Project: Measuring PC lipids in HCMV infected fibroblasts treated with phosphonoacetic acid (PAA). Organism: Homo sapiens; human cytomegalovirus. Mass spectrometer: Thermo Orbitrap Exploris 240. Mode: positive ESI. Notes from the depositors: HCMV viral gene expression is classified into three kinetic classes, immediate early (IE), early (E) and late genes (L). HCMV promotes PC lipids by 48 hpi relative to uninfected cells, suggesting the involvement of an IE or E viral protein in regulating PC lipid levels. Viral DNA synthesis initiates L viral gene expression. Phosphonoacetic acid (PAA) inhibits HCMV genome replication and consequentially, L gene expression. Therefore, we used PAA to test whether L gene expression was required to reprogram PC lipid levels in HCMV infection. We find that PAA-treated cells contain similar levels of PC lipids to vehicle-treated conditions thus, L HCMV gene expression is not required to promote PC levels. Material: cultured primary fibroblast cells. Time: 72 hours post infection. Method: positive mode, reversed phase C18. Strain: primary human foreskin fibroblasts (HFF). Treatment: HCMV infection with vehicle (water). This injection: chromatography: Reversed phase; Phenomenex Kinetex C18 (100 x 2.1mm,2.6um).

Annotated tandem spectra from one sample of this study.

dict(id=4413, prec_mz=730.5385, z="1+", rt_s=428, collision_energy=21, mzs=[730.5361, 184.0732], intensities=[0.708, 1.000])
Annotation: Composition C40H77NO8P+; not identified further. Estimated probability 0.99.
Peak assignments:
  184.0732 C5H15NO4P+
  730.5361 C40H77NO8P+ (precursor)

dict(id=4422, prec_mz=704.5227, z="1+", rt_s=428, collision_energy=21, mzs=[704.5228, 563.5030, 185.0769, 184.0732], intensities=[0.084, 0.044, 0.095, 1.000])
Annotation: Lipid PC 30:1 (C38H74NO8P, [M+H]+); chains and positions are not fixed. Estimated probability 0.98.
Peak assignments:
  184.0732 C5H15NO4P+
  563.5030 C36H67O4+
  704.5228 C38H75NO8P+ (precursor)

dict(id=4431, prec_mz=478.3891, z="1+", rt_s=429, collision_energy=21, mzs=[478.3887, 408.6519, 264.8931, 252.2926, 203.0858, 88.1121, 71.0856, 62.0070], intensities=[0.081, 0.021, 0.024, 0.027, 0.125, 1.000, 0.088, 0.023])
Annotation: Best ion formula, uncertain: C29H52NO4+. Estimated probability 0.73.
Peak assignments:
  71.0856 C5H11+
  88.1121 C5H14N+
  478.3887 C29H52NO4+ (precursor)

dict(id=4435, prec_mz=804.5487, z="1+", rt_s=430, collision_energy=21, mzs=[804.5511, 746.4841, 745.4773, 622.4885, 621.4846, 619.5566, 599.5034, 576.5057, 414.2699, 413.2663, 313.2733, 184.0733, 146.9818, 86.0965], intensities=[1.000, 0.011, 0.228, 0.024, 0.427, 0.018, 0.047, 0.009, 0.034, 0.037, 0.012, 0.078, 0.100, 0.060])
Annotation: Ion C44H80NNaO8P+, likely [M+Na]+ of C44H80NO8P; structure open. Estimated probability 0.92.
Peak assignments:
  86.0965 C5H12N+
  146.9818 C2H5NaO4P+
  599.5034 C39H67O4+
  745.4773 C41H71NaO8P+ (C3H9N lost)
  804.5511 C44H80NNaO8P+ (precursor)

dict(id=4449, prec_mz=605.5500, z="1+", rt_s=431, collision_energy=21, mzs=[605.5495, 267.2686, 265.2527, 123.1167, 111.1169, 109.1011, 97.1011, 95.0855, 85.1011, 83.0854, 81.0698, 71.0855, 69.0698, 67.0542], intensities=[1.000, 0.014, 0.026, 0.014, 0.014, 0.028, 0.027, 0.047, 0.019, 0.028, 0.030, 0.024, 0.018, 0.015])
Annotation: Composition C39H73O4+; not identified further. Estimated probability 1.00.
Peak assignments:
  67.0542 C5H7+
  69.0698 C5H9+
  71.0855 C5H11+
  81.0698 C6H9+
  83.0854 C6H11+
  85.1011 C6H13+
  95.0855 C7H11+
  97.1011 C7H13+
  109.1011 C8H13+
  111.1169 C8H15+
  123.1167 C9H15+
  265.2527 C18H33O+
  267.2686 C18H35O+
  605.5495 C39H73O4+ (precursor)

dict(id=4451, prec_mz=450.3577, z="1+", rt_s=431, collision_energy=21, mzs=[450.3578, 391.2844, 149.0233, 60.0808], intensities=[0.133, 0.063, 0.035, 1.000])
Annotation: Composition C27H48NO4+; not identified further. Estimated probability 0.97.
Peak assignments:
  60.0808 C3H10N+
  391.2844 C24H39O4+ (C3H9N lost)
  450.3578 C27H48NO4+ (precursor)

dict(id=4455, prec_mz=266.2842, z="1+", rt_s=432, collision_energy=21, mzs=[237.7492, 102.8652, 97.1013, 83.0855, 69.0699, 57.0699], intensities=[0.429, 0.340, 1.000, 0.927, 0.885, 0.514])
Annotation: Composition C18H36N+; not identified further. Estimated probability 0.98.
Peak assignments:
  57.0699 C4H9+
  69.0699 C5H9+
  83.0855 C6H11+
  97.1013 C7H13+

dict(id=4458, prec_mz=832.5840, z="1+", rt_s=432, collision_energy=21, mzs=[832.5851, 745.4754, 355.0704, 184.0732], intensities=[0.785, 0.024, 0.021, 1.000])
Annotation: Ion C48H83NO8P+, likely [M+H]+ of C48H82NO8P; structure open. Class: Glycerophospholipids. Estimated probability 0.98.
Peak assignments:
  184.0732 C5H15NO4P+
  832.5851 C48H83NO8P+ (precursor)

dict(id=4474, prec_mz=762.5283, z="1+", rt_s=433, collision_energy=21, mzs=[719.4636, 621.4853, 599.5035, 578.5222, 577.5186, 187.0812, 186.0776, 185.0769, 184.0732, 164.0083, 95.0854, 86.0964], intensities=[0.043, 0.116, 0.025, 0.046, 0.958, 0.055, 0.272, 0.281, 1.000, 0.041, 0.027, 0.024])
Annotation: Lipid PS 34:1 (C40H76NO10P, [M+H]+); chains and positions are not fixed. Estimated probability 0.98.
Peak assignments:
  184.0732 C5H15NO4P+
  577.5186 C37H69O4+
  621.4853 C34H70O7P+

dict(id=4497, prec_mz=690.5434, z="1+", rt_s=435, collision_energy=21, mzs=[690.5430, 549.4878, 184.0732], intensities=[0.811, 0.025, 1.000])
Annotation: Composition C38H77NO7P+; not identified further. Class: Glycerophospholipids. Estimated probability 0.99.
Peak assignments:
  184.0732 C5H15NO4P+
  690.5430 C38H77NO7P+ (precursor)

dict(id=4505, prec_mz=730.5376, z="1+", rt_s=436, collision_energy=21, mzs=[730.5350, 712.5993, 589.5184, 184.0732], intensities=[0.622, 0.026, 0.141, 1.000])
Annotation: Composition C40H77NO8P+; not identified further. Estimated probability 0.99.
Peak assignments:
  184.0732 C5H15NO4P+
  589.5184 C38H69O4+
  730.5350 C40H77NO8P+ (precursor)

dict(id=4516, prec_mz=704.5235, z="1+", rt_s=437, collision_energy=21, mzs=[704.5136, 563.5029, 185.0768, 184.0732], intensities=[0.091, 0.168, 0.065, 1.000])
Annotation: Composition C38H75NO8P+; not identified further. Estimated probability 1.00.
Peak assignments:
  184.0732 C5H15NO4P+
  563.5029 C36H67O4+

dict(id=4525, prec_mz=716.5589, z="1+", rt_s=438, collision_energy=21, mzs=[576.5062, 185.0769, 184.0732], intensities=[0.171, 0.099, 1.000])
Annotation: [M+H]+ of PC O-32:2, C40H78NO7P (rule-based lipid annotation). Only the total of carbons and double bonds is known.
Peak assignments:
  184.0732 C5H15NO4P+

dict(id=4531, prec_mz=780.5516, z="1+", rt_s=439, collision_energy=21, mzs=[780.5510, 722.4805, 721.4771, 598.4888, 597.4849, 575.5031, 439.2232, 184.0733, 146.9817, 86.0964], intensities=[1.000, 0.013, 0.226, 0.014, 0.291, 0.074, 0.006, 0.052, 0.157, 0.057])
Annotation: Ion C42H80NNaO8P+, likely [M+Na]+ of C42H80NO8P; structure open. Estimated probability 0.97.
Peak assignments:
  86.0964 C5H12N+
  146.9817 C2H5NaO4P+
  575.5031 C37H67O4+
  721.4771 C39H71NaO8P+ (C3H9N lost)
  780.5510 C42H80NNaO8P+ (precursor)

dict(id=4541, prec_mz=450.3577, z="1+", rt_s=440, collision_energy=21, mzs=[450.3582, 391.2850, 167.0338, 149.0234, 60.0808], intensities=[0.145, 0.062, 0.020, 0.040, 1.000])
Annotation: Composition C27H48NO4+; not identified further. Estimated probability 0.97.
Peak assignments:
  60.0808 C3H10N+
  149.0234 C8H5O3+
  391.2850 C24H39O4+ (C3H9N lost)
  450.3582 C27H48NO4+ (precursor)

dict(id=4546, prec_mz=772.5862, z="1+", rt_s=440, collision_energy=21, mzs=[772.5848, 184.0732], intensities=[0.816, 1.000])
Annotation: Ion C43H83NO8P+, likely [M+H]+ of C43H82NO8P; structure open. Estimated probability 0.99.
Peak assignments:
  184.0732 C5H15NO4P+
  772.5848 C43H83NO8P+ (precursor)

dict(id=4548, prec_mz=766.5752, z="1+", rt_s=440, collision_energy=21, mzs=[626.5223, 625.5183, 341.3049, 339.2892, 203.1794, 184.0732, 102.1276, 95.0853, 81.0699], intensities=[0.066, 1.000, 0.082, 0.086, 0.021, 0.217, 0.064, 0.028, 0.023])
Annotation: Composition C44H81NO7P+; not identified further. Class: Glycerophospholipids. Estimated probability 0.99.
Peak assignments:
  102.1276 C6H16N+
  184.0732 C5H15NO4P+
  339.2892 C21H39O3+
  341.3049 C21H41O3+

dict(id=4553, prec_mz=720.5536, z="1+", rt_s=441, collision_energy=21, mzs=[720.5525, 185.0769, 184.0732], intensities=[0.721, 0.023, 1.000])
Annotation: Lipid PC 31:0 (C39H78NO8P, [M+H]+); chains and positions are not fixed. Estimated probability 0.99.
Peak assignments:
  184.0732 C5H15NO4P+
  720.5525 C39H79NO8P+ (precursor)

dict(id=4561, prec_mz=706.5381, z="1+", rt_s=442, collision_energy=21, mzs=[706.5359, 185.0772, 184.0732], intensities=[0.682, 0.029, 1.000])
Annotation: Ion C38H77NO8P+, likely [M+H]+ of C38H76NO8P; structure open. Estimated probability 0.97.
Peak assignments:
  184.0732 C5H15NO4P+
  706.5359 C38H77NO8P+ (precursor)

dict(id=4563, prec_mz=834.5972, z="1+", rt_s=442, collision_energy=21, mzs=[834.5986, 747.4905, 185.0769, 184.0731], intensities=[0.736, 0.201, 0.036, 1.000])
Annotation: Lipid PC 40:6 (C48H84NO8P, [M+H]+); chains and positions are not fixed. Estimated probability 0.92.
Peak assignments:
  184.0731 C5H15NO4P+
  834.5986 C48H85NO8P+ (precursor)

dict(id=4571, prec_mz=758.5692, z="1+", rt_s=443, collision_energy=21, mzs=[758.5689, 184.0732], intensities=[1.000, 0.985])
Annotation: Ion C42H81NO8P+, likely [M+H]+ of C42H80NO8P; structure open. Class: Glycerophospholipids. Estimated probability 1.00.
Peak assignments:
  184.0732 C5H15NO4P+
  758.5689 C42H81NO8P+ (precursor)

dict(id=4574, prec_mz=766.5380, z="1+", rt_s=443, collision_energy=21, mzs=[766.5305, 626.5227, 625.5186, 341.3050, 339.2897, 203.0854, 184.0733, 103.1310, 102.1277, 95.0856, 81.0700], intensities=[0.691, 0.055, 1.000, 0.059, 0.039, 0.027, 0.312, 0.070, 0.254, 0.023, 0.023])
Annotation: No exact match. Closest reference: PC 37:5 ([M+H]+ 794.5694), shifted by -28.0313 (-C2H4). Formula C43H76NO8P, [M+H]+. The scaffold is a hypothesis.
Peak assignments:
  81.0700 C6H9+
  95.0856 C7H11+
  184.0733 C5H15NO4P+
  339.2897 C21H39O3+
  341.3050 C21H41O3+
  625.5186 C41H69O4+
  766.5305 C43H77NO8P+ (precursor)

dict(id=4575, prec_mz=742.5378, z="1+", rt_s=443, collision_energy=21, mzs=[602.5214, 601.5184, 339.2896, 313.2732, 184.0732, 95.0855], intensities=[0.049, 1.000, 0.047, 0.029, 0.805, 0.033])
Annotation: Composition C39H78NNaO8P+; not identified further. Class: Glycerophospholipids. This ion alone may not settle the call. Estimated probability 0.92.
Peak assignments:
  339.2896 C21H39O3+

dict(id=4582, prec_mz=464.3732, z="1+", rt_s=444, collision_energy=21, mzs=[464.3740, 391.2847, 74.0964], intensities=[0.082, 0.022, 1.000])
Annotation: Best ion formula, uncertain: C28H50NO4+. Estimated probability 0.78.
Peak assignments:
  74.0964 C4H12N+
  464.3740 C28H50NO4+ (precursor)

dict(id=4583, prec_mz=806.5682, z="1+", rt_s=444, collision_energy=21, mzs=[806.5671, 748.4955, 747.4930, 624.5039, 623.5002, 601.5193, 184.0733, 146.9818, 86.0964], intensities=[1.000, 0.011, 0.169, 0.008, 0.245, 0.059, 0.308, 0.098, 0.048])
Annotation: Composition C44H82NNaO8P+; not identified further. Estimated probability 0.90.
Peak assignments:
  86.0964 C5H12N+
  146.9818 C2H5NaO4P+
  601.5193 C39H69O4+
  747.4930 C41H73NaO8P+ (C3H9N lost)
  806.5671 C44H82NNaO8P+ (precursor)

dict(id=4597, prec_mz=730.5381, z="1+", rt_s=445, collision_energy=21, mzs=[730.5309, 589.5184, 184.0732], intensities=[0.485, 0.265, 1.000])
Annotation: Composition C40H77NO8P+; not identified further. Estimated probability 0.99.
Peak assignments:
  184.0732 C5H15NO4P+
  589.5184 C38H69O4+
  730.5309 C40H77NO8P+ (precursor)

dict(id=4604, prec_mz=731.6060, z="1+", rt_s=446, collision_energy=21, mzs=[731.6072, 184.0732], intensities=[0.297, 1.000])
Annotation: Composition C41H84N2O6P+; not identified further. Class: Sphingolipids. Estimated probability 1.00.
Peak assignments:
  184.0732 C5H15NO4P+
  731.6072 C41H84N2O6P+ (precursor)

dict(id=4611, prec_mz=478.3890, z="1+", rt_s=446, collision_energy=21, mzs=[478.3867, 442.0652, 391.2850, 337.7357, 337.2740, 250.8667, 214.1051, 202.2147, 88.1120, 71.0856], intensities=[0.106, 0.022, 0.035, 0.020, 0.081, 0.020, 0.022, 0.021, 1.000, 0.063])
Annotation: Best ion formula, uncertain: C29H52NO4+. Estimated probability 0.78.
Peak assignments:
  71.0856 C5H11+
  88.1120 C5H14N+
  337.2740 C21H37O3+
  478.3867 C29H52NO4+ (precursor)

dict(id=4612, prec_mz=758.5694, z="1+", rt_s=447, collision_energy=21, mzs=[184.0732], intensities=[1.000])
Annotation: Ion C42H81NO8P+, likely [M+H]+ of C42H80NO8P; structure open. Class: Glycerophospholipids. Estimated probability 0.94.
Peak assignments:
  184.0732 C5H15NO4P+

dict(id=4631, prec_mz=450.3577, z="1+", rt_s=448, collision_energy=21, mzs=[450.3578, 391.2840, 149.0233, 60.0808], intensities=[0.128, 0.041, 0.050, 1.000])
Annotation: Composition C27H48NO4+; not identified further. Estimated probability 0.97.
Peak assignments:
  60.0808 C3H10N+
  149.0233 C8H5O3+
  391.2840 C24H39O4+ (C3H9N lost)
  450.3578 C27H48NO4+ (precursor)
